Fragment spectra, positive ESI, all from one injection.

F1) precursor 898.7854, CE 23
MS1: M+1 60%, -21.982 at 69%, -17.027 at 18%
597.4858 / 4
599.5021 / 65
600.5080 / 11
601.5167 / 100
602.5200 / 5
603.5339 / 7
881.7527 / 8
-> Lipid: TG 54:5 (C57H100O6, [M+NH4]+). Sum composition; the individual chains are not resolved. It comes off at 1193 s.
Annotated peaks: 603.5339: C39H71O4+; 599.5021: C39H67O4+

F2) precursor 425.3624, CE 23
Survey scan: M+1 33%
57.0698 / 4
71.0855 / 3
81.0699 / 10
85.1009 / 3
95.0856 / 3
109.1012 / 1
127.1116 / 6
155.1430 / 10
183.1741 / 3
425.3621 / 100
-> The ion is C26H49O4+. Possibly formed in the source. Confidence 1.00. It comes off at 1193 s.
Annotated peaks: 425.3621: C26H49O4+ precursor; 183.1741: C12H23O+; 155.1430: C10H19O+; 127.1116: C8H15O+; 109.1012: C8H13+; 95.0856: C7H11+; 85.1009: C6H13+; 81.0699: C6H9+; 71.0855: C5H11+; 57.0698: C4H9+

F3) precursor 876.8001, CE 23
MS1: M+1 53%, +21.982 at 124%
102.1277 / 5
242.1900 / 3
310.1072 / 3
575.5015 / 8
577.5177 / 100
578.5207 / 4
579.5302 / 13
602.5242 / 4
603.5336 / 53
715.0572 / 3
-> triacylglycerol; TG 52:2; C55H102O6; [M+NH4]+. Only the total of carbons and double bonds is known. It comes off at 1195 s.
Annotated peaks: 603.5336: C39H71O4+; 577.5177: C37H69O4+; 575.5015: C37H67O4+; 102.1277: C6H16N+

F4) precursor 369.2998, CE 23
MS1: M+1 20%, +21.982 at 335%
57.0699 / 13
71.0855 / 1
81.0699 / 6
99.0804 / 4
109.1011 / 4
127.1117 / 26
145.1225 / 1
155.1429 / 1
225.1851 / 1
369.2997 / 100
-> The ion is C22H41O4+. Likely class: Fatty Acyls. Confidence 1.00. It comes off at 1197 s.
Annotated peaks: 369.2997: C22H41O4+ precursor; 225.1851: C14H25O2+ (C8H16O2 lost); 155.1429: C10H19O+; 127.1117: C8H15O+; 109.1011: C8H13+; 99.0804: C6H11O+; 81.0699: C6H9+; 71.0855: C5H11+; 57.0699: C4H9+

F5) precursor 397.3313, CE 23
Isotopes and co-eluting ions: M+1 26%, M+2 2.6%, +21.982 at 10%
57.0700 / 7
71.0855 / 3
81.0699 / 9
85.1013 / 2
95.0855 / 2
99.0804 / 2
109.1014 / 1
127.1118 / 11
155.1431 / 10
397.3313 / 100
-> The ion is C24H45O4+. Likely class: Fatty Acyls. Possibly formed in the source. Confidence 0.99. It comes off at 1200 s.
Annotated peaks: 397.3313: C24H45O4+ precursor; 155.1431: C10H19O+; 127.1118: C8H15O+; 109.1014: C8H13+; 99.0804: C6H11O+; 95.0855: C7H11+; 85.1013: C6H13+; 81.0699: C6H9+; 71.0855: C5H11+; 57.0700: C4H9+

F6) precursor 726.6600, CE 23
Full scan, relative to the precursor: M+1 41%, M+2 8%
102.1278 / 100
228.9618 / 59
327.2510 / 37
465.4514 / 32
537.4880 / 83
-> The ion is C44H88NO6+. Likely class: Glycerolipids. Confidence 0.93. It comes off at 1202 s.
Annotated peaks: 537.4880: C34H65O4+ (C10H23NO2 lost)

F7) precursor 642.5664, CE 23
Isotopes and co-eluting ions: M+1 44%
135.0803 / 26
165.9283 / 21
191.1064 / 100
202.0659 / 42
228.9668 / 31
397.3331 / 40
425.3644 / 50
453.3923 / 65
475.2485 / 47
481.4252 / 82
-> Tentative composition C38H76NO6+. It comes off at 1204 s.
Annotated peaks: 481.4252: C30H57O4+ (C8H19NO2 lost); 453.3923: C28H53O4+ (C10H23NO2 lost); 191.1064: C12H15O2+; 135.0803: C9H11O+

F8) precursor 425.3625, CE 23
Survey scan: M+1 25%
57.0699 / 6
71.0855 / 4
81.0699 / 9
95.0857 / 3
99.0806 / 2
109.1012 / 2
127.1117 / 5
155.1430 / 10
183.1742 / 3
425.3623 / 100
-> The ion is C26H49O4+. Possibly formed in the source. Confidence 1.00. It comes off at 1204 s.
Annotated peaks: 425.3623: C26H49O4+ precursor; 183.1742: C12H23O+; 155.1430: C10H19O+; 127.1117: C8H15O+; 109.1012: C8H13+; 99.0806: C6H11O+; 95.0857: C7H11+; 81.0699: C6H9+; 71.0855: C5H11+; 57.0699: C4H9+

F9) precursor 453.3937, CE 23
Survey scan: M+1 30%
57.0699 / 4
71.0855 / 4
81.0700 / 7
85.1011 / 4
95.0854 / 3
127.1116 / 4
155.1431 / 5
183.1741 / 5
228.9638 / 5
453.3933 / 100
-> The ion is C28H53O4+. Possibly formed in the source. Confidence 0.94. It comes off at 1204 s.
Annotated peaks: 453.3933: C28H53O4+ precursor; 183.1741: C12H23O+; 155.1431: C10H19O+; 127.1116: C8H15O+; 95.0854: C7H11+; 85.1011: C6H13+; 81.0700: C6H9+; 71.0855: C5H11+; 57.0699: C4H9+

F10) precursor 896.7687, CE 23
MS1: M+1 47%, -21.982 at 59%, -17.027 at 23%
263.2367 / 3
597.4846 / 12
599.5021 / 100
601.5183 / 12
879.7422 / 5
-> [M+NH4]+ of TG 54:6, C57H98O6 (rule-based lipid annotation). It comes off at 1204 s.
Annotated peaks: 879.7422: C57H99O6+ (NH3 lost); 601.5183: C39H69O4+; 599.5021: C39H67O4+

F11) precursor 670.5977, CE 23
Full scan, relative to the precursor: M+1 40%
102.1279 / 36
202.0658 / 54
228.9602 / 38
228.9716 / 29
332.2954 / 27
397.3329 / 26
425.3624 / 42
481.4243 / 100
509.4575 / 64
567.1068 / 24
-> The ion is C40H80NO6+. Likely class: Glycerolipids. Confidence 0.99. It comes off at 1207 s.
Annotated peaks: 509.4575: C32H61O4+ (C8H19NO2 lost); 481.4243: C30H57O4+ (C10H23NO2 lost); 425.3624: C26H49O4+; 332.2954: C22H38NO+

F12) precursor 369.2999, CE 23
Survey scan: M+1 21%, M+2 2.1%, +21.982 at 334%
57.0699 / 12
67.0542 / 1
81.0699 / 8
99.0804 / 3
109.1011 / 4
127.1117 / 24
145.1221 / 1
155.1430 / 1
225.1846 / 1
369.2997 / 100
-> The ion is C22H41O4+. Likely class: Fatty Acyls. Confidence 1.00. It comes off at 1207 s.
Annotated peaks: 369.2997: C22H41O4+ precursor; 225.1846: C14H25O2+ (C8H16O2 lost); 155.1430: C10H19O+; 145.1221: C8H17O2+; 127.1117: C8H15O+; 109.1011: C8H13+; 99.0804: C6H11O+; 81.0699: C6H9+; 67.0542: C5H7+; 57.0699: C4H9+

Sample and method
Species: Homo sapiens
Mass spectrometer: Thermo Orbitrap Exploris 240
Time: 72 hours post infection
Treatment: HCMV infection (TB40/E-GFP)
Strain: HFF-hTERT fibroblasts
Material: cultured fibroblast cells
This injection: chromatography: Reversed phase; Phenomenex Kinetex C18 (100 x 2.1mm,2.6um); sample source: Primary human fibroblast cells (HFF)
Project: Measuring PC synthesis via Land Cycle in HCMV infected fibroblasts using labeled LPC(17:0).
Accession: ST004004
